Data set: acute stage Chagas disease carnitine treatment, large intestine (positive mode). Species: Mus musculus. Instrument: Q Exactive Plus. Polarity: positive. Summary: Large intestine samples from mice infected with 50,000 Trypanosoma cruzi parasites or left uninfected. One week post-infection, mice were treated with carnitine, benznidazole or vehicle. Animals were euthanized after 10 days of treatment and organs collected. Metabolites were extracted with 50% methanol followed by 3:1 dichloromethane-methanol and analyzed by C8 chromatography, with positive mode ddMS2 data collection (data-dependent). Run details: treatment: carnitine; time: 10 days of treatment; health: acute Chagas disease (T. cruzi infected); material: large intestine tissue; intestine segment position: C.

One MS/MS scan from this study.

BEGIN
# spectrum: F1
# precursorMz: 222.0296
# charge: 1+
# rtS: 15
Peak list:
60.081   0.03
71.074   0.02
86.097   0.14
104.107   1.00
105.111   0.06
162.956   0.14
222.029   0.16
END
The ion is C5H14KNO4P+. Another ion of the same compound would help confirm this. Confidence 0.97.
Peak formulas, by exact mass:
  86.097: C5H12N+
  104.107: C5H14NO+
  162.956: C2H5KO4P+ loss of C3H9N
  222.029: precursor
